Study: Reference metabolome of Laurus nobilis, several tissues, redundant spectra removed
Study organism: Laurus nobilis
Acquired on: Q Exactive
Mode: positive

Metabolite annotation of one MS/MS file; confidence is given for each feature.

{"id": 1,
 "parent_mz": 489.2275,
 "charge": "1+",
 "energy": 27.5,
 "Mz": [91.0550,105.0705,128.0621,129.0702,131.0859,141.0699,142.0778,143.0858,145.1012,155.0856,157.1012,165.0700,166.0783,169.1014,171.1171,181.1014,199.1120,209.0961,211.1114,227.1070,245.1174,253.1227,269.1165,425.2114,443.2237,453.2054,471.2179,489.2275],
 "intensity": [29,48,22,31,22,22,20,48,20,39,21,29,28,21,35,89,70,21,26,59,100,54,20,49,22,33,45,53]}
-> Ion formula probably C30H33O6+. Estimated probability 0.85.
Peak assignments: 91.0550 = C7H7+; 105.0705 = C8H9+; 128.0621 = C10H8+•; 129.0702 = C10H9+; 131.0859 = C10H11+; 141.0699 = C11H9+; 142.0778 = C11H10+•; 143.0858 = C11H11+; 145.1012 = C11H13+; 155.0856 = C12H11+; 157.1012 = C12H13+; 165.0700 = C13H9+; 166.0783 = C13H10+•; 169.1014 = C13H13+; 171.1171 = C13H15+; 181.1014 = C14H13+; 199.1120 = C14H15O+; 209.0961 = C15H13O+; 211.1114 = C15H15O+; 227.1070 = C15H15O2+; 245.1174 = C15H17O3+; 253.1227 = C17H17O2+; 425.2114 = C29H29O3+; 443.2237 = C29H31O4+; 471.2179 = C30H31O5+; 489.2275 = C30H33O6+ (precursor)

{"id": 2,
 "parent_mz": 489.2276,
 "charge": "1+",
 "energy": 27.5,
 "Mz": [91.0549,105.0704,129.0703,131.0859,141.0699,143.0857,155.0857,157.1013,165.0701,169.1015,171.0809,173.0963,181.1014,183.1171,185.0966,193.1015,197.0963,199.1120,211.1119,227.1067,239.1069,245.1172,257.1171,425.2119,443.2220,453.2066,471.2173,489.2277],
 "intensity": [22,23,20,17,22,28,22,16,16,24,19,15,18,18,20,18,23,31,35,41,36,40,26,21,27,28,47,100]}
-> Ion formula C30H33O6+; adduct and structure open. Estimated probability 0.97.
Peak assignments: 91.0549 = C7H7+; 105.0704 = C8H9+; 129.0703 = C10H9+; 131.0859 = C10H11+; 141.0699 = C11H9+; 143.0857 = C11H11+; 155.0857 = C12H11+; 157.1013 = C12H13+; 165.0701 = C13H9+; 169.1015 = C13H13+; 171.0809 = C12H11O+; 173.0963 = C12H13O+; 181.1014 = C14H13+; 183.1171 = C14H15+; 185.0966 = C13H13O+; 193.1015 = C15H13+; 197.0963 = C14H13O+; 199.1120 = C14H15O+; 211.1119 = C15H15O+; 227.1067 = C15H15O2+; 239.1069 = C16H15O2+; 245.1172 = C15H17O3+; 257.1171 = C16H17O3+; 425.2119 = C29H29O3+; 443.2220 = C29H31O4+; 453.2066 = C30H29O4+; 471.2173 = C30H31O5+; 489.2277 = C30H33O6+ (precursor)

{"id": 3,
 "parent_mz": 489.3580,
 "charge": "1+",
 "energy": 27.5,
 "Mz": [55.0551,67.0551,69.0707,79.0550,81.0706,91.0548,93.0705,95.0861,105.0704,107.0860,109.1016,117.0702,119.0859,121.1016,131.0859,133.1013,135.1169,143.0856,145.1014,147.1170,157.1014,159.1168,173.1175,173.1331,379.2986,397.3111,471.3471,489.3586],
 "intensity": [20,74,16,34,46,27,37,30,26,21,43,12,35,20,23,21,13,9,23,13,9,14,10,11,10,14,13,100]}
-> Ion formula C30H49O5+; adduct and structure open. Estimated probability 1.00.
Peak assignments: 55.0551 = C4H7+; 67.0551 = C5H7+; 69.0707 = C5H9+; 79.0550 = C6H7+; 81.0706 = C6H9+; 91.0548 = C7H7+; 93.0705 = C7H9+; 95.0861 = C7H11+; 105.0704 = C8H9+; 107.0860 = C8H11+; 109.1016 = C8H13+; 117.0702 = C9H9+; 119.0859 = C9H11+; 121.1016 = C9H13+; 131.0859 = C10H11+; 133.1013 = C10H13+; 135.1169 = C10H15+; 143.0856 = C11H11+; 145.1014 = C11H13+; 147.1170 = C11H15+; 157.1014 = C12H13+; 159.1168 = C12H15+; 173.1175 = C9H17O3+; 173.1331 = C13H17+; 397.3111 = C27H41O2+; 471.3471 = C30H47O4+; 489.3586 = C30H49O5+ (precursor)
